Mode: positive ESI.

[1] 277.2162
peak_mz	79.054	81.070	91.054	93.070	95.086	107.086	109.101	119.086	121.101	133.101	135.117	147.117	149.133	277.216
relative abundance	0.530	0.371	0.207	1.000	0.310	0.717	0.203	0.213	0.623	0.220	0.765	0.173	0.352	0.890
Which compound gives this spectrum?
Ion formula C18H29O2+; adduct and structure open. Confidence 1.00. RT = 334 s.
Peak assignments: 277.216 precursor; 149.133 C11H17+; 147.117 C11H15+; 135.117 C10H15+; 119.086 C9H11+; 109.101 C8H13+; 107.086 C8H11+; 95.086 C7H11+; 93.070 C7H9+; 91.054 C7H7+; 81.070 C6H9+; 79.054 C6H7+

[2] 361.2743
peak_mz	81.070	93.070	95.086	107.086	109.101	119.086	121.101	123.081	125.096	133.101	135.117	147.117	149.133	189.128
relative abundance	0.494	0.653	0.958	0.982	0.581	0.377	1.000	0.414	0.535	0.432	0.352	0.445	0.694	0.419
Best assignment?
Ion formula C23H37O3+; adduct and structure open. Confidence 0.99. RT = 334 s.
Peak assignments: 189.128 C13H17O+; 149.133 C11H17+; 147.117 C11H15+; 135.117 C10H15+; 119.086 C9H11+; 109.101 C8H13+; 107.086 C8H11+; 95.086 C7H11+; 93.070 C7H9+; 81.070 C6H9+

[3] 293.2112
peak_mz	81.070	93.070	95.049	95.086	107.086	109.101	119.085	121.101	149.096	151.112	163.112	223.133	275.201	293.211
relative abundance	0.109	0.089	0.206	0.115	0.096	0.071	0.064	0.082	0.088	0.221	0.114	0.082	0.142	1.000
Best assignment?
Ion formula C18H29O3+; adduct and structure open. Confidence 1.00. RT = 336 s.
Peak assignments: 293.211 precursor; 275.201 C18H27O2+ (loss of H2O); 223.133 C13H19O3+ (loss of C5H10); 163.112 C11H15O+; 151.112 C10H15O+; 149.096 C10H13O+; 119.085 C9H11+; 109.101 C8H13+; 107.086 C8H11+; 95.086 C7H11+; 95.049 C6H7O+; 93.070 C7H9+; 81.070 C6H9+

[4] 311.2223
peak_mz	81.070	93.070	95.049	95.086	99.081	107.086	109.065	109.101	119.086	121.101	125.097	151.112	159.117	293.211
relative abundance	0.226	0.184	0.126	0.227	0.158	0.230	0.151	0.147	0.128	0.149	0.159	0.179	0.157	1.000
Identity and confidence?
Ion formula C18H31O4+; adduct and structure open. Confidence 1.00. RT = 337 s.
Peak assignments: 293.211 C18H29O3+ (loss of H2O); 159.117 C12H15+; 151.112 C10H15O+; 119.086 C9H11+; 109.101 C8H13+; 109.065 C7H9O+; 107.086 C8H11+; 99.081 C6H11O+; 95.086 C7H11+; 95.049 C6H7O+; 93.070 C7H9+; 81.070 C6H9+

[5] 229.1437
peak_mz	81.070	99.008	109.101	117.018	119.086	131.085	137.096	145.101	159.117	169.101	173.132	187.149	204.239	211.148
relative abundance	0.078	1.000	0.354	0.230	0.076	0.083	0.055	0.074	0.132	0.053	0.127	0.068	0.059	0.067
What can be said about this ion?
Ion C12H21O4+, likely [M+H]+ of C12H20O4; structure open. Confidence 0.99. RT = 339 s.
Candidates for C12H20O4 [M+H]+, with the chance of each: Dibutyl maleate, CCCCOC(=O)C=CC(=O)OCCCC, p=9%; bis(2-methylpropyl) (E)-but-2-enedioate, CC(C)COC(=O)C=CC(=O)OCC(C)C, p=8%; other, p=83%
Peak assignments: 145.101 C11H13+ (loss of CH8O4); 137.096 C9H13O+ (loss of C3H8O3); 131.085 C10H11+ (loss of C2H10O4); 119.086 C9H11+; 117.018 C4H5O4+; 109.101 C8H13+; 99.008 C4H3O3+; 81.070 C6H9+

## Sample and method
Instrument: Q Exactive
Study design: Surface swabs from homes were collected with ethanol-moistened swabs and extracted with ethanol to characterise the chemistry of the indoor human habitat. Runs are swab samples from surfaces plus solvent blanks.
Run type: blank
Project: Homechem LCMS data
Repository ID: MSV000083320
